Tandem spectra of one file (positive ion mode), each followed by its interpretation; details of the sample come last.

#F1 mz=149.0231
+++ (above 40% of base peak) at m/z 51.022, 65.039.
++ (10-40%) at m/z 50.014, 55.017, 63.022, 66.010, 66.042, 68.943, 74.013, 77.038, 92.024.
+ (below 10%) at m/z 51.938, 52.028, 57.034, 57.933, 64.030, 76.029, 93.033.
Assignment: Composition C8H5O3+; not identified further. Observed at 13.0 min.
Assigned peaks: m/z 50.014 C4H2+•; m/z 51.022 C4H3+ loss of C4H2O3; m/z 63.022 C5H3+ loss of C3H2O3; m/z 65.039 C5H5+ loss of C3O3; m/z 66.010 C4H2O+•; m/z 77.038 C6H5+ loss of C2O3; m/z 93.033 C6H5O+ loss of C2O2

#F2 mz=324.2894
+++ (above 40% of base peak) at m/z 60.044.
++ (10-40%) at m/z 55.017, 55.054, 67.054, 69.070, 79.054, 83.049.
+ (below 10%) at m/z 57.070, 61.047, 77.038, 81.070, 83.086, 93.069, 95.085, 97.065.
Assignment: Composition C20H38NO2+; not identified further. Observed at 13.9 min.
Assigned peaks: m/z 55.017 C3H3O+; m/z 55.054 C4H7+; m/z 57.070 C4H9+; m/z 60.044 C2H6NO+; m/z 67.054 C5H7+; m/z 69.070 C5H9+; m/z 79.054 C6H7+; m/z 81.070 C6H9+; m/z 83.049 C5H7O+; m/z 95.085 C7H11+

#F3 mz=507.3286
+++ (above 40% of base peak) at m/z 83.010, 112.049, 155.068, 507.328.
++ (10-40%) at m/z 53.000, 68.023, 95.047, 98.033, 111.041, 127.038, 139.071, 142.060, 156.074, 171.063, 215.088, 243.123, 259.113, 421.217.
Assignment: Unassigned. Observed at 12.8 min.

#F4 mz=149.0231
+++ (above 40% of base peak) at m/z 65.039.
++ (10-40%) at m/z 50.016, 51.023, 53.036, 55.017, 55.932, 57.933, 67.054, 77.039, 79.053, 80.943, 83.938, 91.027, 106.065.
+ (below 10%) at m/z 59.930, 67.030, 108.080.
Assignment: Composition C8H5O3+; not identified further. Observed at 13.8 min.
Assigned peaks: m/z 51.023 C4H3+ loss of C4H2O3; m/z 65.039 C5H5+ loss of C3O3; m/z 77.039 C6H5+ loss of C2O3

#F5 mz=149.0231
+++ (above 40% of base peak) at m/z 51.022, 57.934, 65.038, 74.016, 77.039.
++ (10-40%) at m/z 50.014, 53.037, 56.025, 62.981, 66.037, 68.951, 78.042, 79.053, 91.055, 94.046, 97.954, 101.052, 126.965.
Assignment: Composition C8H5O3+; not identified further. Observed at 14.0 min.
Assigned peaks: m/z 50.014 C4H2+•; m/z 51.022 C4H3+ loss of C4H2O3; m/z 65.038 C5H5+ loss of C3O3; m/z 77.039 C6H5+ loss of C2O3

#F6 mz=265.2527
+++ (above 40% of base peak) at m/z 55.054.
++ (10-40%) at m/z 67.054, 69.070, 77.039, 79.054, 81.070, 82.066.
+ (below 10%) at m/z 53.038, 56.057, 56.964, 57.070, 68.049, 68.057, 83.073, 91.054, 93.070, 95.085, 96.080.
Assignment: Composition C18H33O+; not identified further. Observed at 12.7 min.
Assigned peaks: m/z 53.038 C4H5+; m/z 55.054 C4H7+; m/z 57.070 C4H9+; m/z 67.054 C5H7+; m/z 69.070 C5H9+; m/z 77.039 C6H5+; m/z 79.054 C6H7+; m/z 81.070 C6H9+; m/z 91.054 C7H7+; m/z 93.070 C7H9+; m/z 95.085 C7H11+

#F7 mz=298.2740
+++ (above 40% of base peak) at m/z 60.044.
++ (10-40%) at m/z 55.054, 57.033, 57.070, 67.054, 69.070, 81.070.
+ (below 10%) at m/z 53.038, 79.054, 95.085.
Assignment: Composition C18H36NO2+; not identified further. Observed at 13.4 min.
Assigned peaks: m/z 55.054 C4H7+; m/z 57.033 C3H5O+; m/z 57.070 C4H9+; m/z 60.044 C2H6NO+; m/z 67.054 C5H7+; m/z 69.070 C5H9+; m/z 79.054 C6H7+; m/z 81.070 C6H9+; m/z 95.085 C7H11+

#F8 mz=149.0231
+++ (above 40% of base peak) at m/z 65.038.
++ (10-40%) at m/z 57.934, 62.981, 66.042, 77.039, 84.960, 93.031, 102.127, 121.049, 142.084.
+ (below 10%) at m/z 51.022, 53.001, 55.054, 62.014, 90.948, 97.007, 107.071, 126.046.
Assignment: Composition C8H5O3+; not identified further. Observed at 13.2 min.
Assigned peaks: m/z 51.022 C4H3+ loss of C4H2O3; m/z 65.038 C5H5+ loss of C3O3; m/z 77.039 C6H5+ loss of C2O3

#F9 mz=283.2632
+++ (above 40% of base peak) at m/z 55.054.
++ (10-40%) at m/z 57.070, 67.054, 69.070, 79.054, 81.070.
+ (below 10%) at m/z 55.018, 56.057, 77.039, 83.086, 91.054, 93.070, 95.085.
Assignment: Composition C18H35O2+; not identified further. Likely class: Fatty Acyls. Observed at 12.6 min.
Assigned peaks: m/z 55.054 C4H7+; m/z 57.070 C4H9+; m/z 67.054 C5H7+; m/z 69.070 C5H9+; m/z 77.039 C6H5+; m/z 79.054 C6H7+; m/z 81.070 C6H9+; m/z 91.054 C7H7+; m/z 93.070 C7H9+; m/z 95.085 C7H11+

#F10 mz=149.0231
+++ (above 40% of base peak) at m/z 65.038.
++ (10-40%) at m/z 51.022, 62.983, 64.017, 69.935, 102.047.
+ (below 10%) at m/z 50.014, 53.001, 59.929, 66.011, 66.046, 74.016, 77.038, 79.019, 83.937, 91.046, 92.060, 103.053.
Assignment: Composition C8H5O3+; not identified further. Observed at 13.3 min.
Assigned peaks: m/z 65.038 C5H5+ loss of C3O3; m/z 77.038 C6H5+ loss of C2O3

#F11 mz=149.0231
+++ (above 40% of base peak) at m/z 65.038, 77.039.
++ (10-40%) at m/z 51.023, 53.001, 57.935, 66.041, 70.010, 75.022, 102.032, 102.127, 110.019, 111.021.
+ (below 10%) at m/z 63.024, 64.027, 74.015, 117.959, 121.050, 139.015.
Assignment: Composition C8H5O3+; not identified further. Observed at 13.1 min.
Assigned peaks: m/z 51.023 C4H3+ loss of C4H2O3; m/z 65.038 C5H5+ loss of C3O3; m/z 77.039 C6H5+ loss of C2O3

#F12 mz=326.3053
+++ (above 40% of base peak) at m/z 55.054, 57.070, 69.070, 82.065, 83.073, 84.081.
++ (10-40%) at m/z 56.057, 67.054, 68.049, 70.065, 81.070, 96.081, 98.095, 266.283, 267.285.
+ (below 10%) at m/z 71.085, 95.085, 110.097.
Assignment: Composition C20H40NO2+; not identified further. Observed at 14.1 min.
Assigned peaks: m/z 55.054 C4H7+; m/z 57.070 C4H9+; m/z 67.054 C5H7+; m/z 68.049 C4H6N+; m/z 69.070 C5H9+; m/z 70.065 C4H8N+; m/z 71.085 C5H11+; m/z 81.070 C6H9+; m/z 82.065 C5H8N+; m/z 84.081 C5H10N+; m/z 95.085 C7H11+; m/z 96.081 C6H10N+; m/z 98.095 C6H12N+; m/z 110.097 C7H12N+; m/z 266.283 C18H36N+ loss of C2H4O2

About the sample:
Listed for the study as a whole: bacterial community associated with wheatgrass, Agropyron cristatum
Acquired on: Agilent iFunnel 6550 Q-ToF LC/MS System
Study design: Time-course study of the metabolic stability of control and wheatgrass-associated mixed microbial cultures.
Run details: material: mixed microbial culture
Data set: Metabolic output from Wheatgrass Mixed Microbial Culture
